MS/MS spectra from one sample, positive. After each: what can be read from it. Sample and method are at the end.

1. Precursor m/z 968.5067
strong (>30%): 253.1945 [C19H25+] 271.2050 [C19H27O+] 289.2155 [C19H29O2+] 327.2309 [C22H31O2+] 345.2422 [C22H33O3+] 363.2530 [C22H35O4+] 411.2882 [C27H39O3+] 429.2996 [C27H41O4+] 447.3098 [C27H43O5+] 609.3610 [C33H53O10+]
medium (5-30%): 85.0288 [C4H5O2+] 97.0289 [C5H5O2+] 127.0389 145.0491 [C6H9O4+] 163.0597 [C6H11O5+] 255.2103 [C19H27+] 273.2212 [C19H29O+] 337.2607 337.2979 377.2671 [C23H37O4+] 393.2783 [C27H37O2+] 433.2570 [C25H37O6+] 451.2663 465.3207 [C27H45O6+] 591.3514 [C33H51O9+] 753.4073 759.7650 771.4139 [C39H63O15+]
Annotation: Likely formula C45H74O21 ([M+NH4]+, ion C45H78NO21+). Confidence 0.96. RT 4.7 min.

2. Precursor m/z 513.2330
strong (>30%): 149.0960 [C10H13O+] 189.1270 [C13H17O+] 207.1376 [C13H19O2+]
medium (5-30%): 81.0338 [C5H5O+] 85.0288 [C4H5O2+] 97.0292 [C5H5O2+] 103.0394 [C4H7O3+] 109.0288 [C6H5O2+] 109.1100 127.0388 145.0493 [C6H9O4+] 197.2266 [C14H29+] 323.0906 473.7879
weak (<5%): 69.0341 [C4H5O+]
Annotation: The ion is C25H37O11+. Confidence 1.00. RT 4.4 min.

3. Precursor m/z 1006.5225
strong (>30%): 421.3093 [C29H41O2+] 439.3205 [C29H43O3+]
medium (5-30%): 85.0288 [C4H5O2+] 95.0863 [C7H11+] 97.0289 [C5H5O2+] 127.0395 145.0491 [C6H9O4+] 163.0605 [C6H11O5+] 311.2002 [C21H27O2+] 325.2149 [C22H29O2+] 375.3044 [C28H39+] 393.3140 [C28H41O+] 403.3011 [C29H39O+] 467.3164 [C30H43O4+] 485.3244 [C30H45O5+] 601.3737 [C35H53O8+] 647.3774 [C36H55O10+]
weak (<5%): 123.1173 145.1009 165.1275 186.9955 187.1491 281.2267 [C21H29+] 311.2350 377.3202 411.3249 [C28H43O2+] 423.3251 [C29H43O2+] 449.3069 [C30H41O3+]
Annotation: Likely formula C48H76O21 ([M+NH4]+, ion C48H80NO21+). Confidence 0.99. RT 4.8 min.

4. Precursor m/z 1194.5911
strong (>30%): 85.0288 [C4H5O2+] 103.0392 [C4H7O3+] 127.0390 145.0493 [C6H9O4+] 163.0598 [C6H11O5+] 271.0807 [C12H15O7+] 307.1019 [C12H19O9+]
medium (5-30%): 97.0287 [C5H5O2+] 99.0444 [C5H7O2+] 109.0285 [C6H5O2+] 187.0598 [C8H11O5+] 205.0706 [C8H13O6+] 253.0713 [C12H13O6+] 289.0912 [C12H17O8+] 433.3094 [C30H41O2+] 451.3202 [C30H43O3+]
weak (<5%): 95.0862 [C7H11+] 187.1482 321.2585 451.1439
Annotation: Likely formula C56H88O26 ([M+NH4]+, ion C56H92NO26+). Confidence 0.92. RT 4.7 min.

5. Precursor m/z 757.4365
strong (>30%): 253.1946 [C19H25+] 271.2051 [C19H27O+] 289.2158 [C19H29O2+] 451.2682 [C25H39O7+]
medium (5-30%): 69.0706 [C5H9+] 85.0288 [C4H5O2+] 109.0652 [C7H9O+] 115.0755 [C6H11O2+] 127.0388 145.0491 [C6H9O4+] 147.1166 [C11H15+] 167.1065 [C10H15O2+] 243.2122 [C18H27+] 283.2422 [C21H31+] 397.3107 [C27H41O2+] 415.3199 [C27H43O3+] 433.2578 [C25H37O6+] 433.3305 [C27H45O4+] 595.3828 [C33H55O9+]
weak (<5%): 97.0287 [C5H5O2+] 97.0651 121.1014 143.0854 145.1007 [C11H13+] 157.1016 161.1321 [C12H17+] 255.2105 [C19H27+] 757.4330 [C39H65O14+ precursor]
Annotation: Likely formula C39H64O14 ([M+H]+, ion C39H65O14+). Confidence 0.96. RT 4.8 min.

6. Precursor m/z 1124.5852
strong (>30%): 85.0288 [C4H5O2+] 127.0390 145.0493 [C6H9O4+] 163.0599 [C6H11O5+] 435.3247 [C30H43O2+] 453.3350 [C30H45O3+]
medium (5-30%): 91.0390 [C3H7O3+] 95.0857 [C7H11+] 97.0287 [C5H5O2+] 109.0287 [C6H5O2+] 187.1468 215.1798 [C16H23+] 289.2166 [C19H29O2+] 295.1013 [C11H19O9+] 325.1116 [C12H21O10+] 423.3253 [C29H43O2+] 471.3510 585.3777 658.2408 [C22H44NO21+] 1045.9363
weak (<5%): 84.0776 109.1009 [C8H13+] 115.0394 [C5H7O3+] 158.0984 164.8983
Annotation: Likely formula C53H86O24 ([M+NH4]+, ion C53H90NO24+). Confidence 0.94. RT 4.8 min.

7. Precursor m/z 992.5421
strong (>30%): 423.3251 [C29H43O2+] 435.3252 [C30H43O2+] 453.3361 [C30H45O3+]
medium (5-30%): 85.0288 [C4H5O2+] 95.0858 [C7H11+] 97.0287 [C5H5O2+] 127.0391 145.0493 [C6H9O4+] 161.1322 [C12H17+] 163.0591 185.1321 [C14H17+] 187.1476 [C14H19+] 221.1534 [C14H21O2+] 417.3129 615.3893 [C36H55O8+]
weak (<5%): 109.1013 135.1166 [C10H15+] 147.1169 [C11H15+] 159.1166 [C12H15+] 175.1481 [C13H19+] 189.1634 [C14H21+] 201.1637 [C15H21+] 213.1630 [C16H21+] 281.2243 289.2156 [C19H29O2+] 339.2321 407.3313 441.3375
Annotation: Likely formula C48H78O20 ([M+NH4]+, ion C48H82NO20+). Confidence 0.99. RT 4.8 min.

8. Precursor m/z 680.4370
strong (>30%): 99.0807 [C6H11O+] 187.1479 [C14H19+] 375.3041 393.3145 [C28H41O+] 422.3406 [C29H44NO+] 440.3510 [C29H46NO2+] 500.3725 [C31H50NO4+] 662.4250 [C37H60NO9+ (loss of H2O)]
medium (5-30%): 85.0290 [C4H5O2+] 100.0760 [C5H10NO+] 145.1014 [C11H13+] 147.1173 [C11H15+] 159.1172 [C12H15+] 161.1326 [C12H17+] 173.1326 [C13H17+] 174.0758 [C7H12NO4+] 185.1327 [C14H17+] 199.1481 [C15H19+] 201.1637 [C15H21+] 213.1642 [C16H21+] 335.2731 [C25H35+] 404.3284 [C26H44O3+•] 411.3259 [C28H43O2+] 434.3427 555.3698 [C34H51O6+] 602.4069 [C35H56NO7+ (loss of C2H6O3)] 620.4158 [C35H58NO8+ (loss of C2H4O2)] 680.4361 [C37H62NO10+ precursor]
Annotation: Tentative composition C37H62NO10+. Confidence 0.78. RT 4.5 min.

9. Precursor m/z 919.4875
strong (>30%): 271.2050 [C19H27O+] 289.2156 [C19H29O2+]
medium (5-30%): 69.0705 85.0288 [C4H5O2+] 91.0394 97.0286 [C5H5O2+] 109.0649 [C7H9O+] 115.0754 [C6H11O2+] 127.0389 145.0493 [C6H9O4+] 161.1320 [C12H17+] 163.0598 [C6H11O5+] 167.1063 [C10H15O2+] 253.1946 [C19H25+] 415.3194 [C27H43O3+] 433.3311 [C27H45O4+] 451.2677 613.3217 [C31H49O12+] 757.4354 [C39H65O14+] 919.4865 [C45H75O19+ precursor]
weak (<5%): 69.0340 97.0649 [C6H9O+] 149.1323 [C11H17+]
Annotation: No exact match. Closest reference: Protodeltonin, CC(CCC1(O)OC2CC3C4CC=C5CC(OC6OC(CO)C(OC7OC(CO)C(O)C(O)C7O)C(O)C6OC6OC(C)C(O)C(O)C6O)CCC5(C)C4CCC3(C)C2C1C)COC1OC(CO)C(O)C(O)C1O ([M+H]+ 1065.5476), shifted by -146.0579 (-C6H10O4). 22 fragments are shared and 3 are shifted. Formula C45H74O19, [M+H]+. Treat the relationship as a lead only. RT 4.6 min.

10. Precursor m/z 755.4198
strong (>30%): 251.1788 [C19H23+] 269.1894 [C19H25O+] 449.2526 [C25H37O7+]
medium (5-30%): 241.1945 [C18H25+] 287.1999 [C19H27O2+] 395.2935 [C27H39O2+] 413.3049 [C27H41O3+] 593.3675 [C33H53O9+] 755.4193 [C39H63O14+ precursor]
weak (<5%): 109.0650 115.0754 [C6H11O2+] 139.0753 [C8H11O2+] 167.1064 [C10H15O2+] 281.2256 [C21H29+] 299.2356
Annotation: The ion is C39H63O14+. Confidence 0.99. RT 4.6 min.

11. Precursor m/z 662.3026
strong (>30%): 93.0703 [C7H9+] 121.1012 [C9H13+] 149.0960 [C10H13O+] 167.1066 [C10H15O2+] 311.1486 [C16H23O6+]
medium (5-30%): 57.0343 [C3H5O+] 75.0447 [C3H7O2+] 107.0857 [C8H11+] 119.0853 [C9H11+] 127.0389 127.0660 137.0594 [C8H9O2+] 145.0492 [C6H9O4+] 149.0602 [C9H9O2+] 189.0909 [C12H13O2+] 207.1016 [C12H15O3+] 229.1223 [C15H17O2+] 257.1513 285.1486 [C18H21O3+] 293.1389 [C16H21O5+] 303.1592 [C18H23O4+] 337.2497 337.2839 447.2006 465.2054 520.6591
weak (<5%): 50.9753
Annotation: Likely formula C30H44O15 ([M+NH4]+, ion C30H48NO15+). Confidence 0.98. RT 4.5 min.

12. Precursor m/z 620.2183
strong (>30%): 127.0390 177.0544 [C10H9O3+] 339.1070 [C16H19O8+]
medium (5-30%): 99.0443 [C5H7O2+] 109.0286 [C6H5O2+] 187.0598 [C8H11O5+] 195.0648 [C10H11O4+] 229.0704 [C10H13O6+] 321.0964 [C16H17O7+]
weak (<5%): 145.0495 247.0808
Annotation: Likely formula C26H34O16 ([M+NH4]+, ion C26H38NO16+). Confidence 1.00. RT 4.8 min.

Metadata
Source: Hechtia texensis
Mass spectrometer: Orbitrap Fusion
Material: flower
Setting: botanical garden, adult live plants
Project: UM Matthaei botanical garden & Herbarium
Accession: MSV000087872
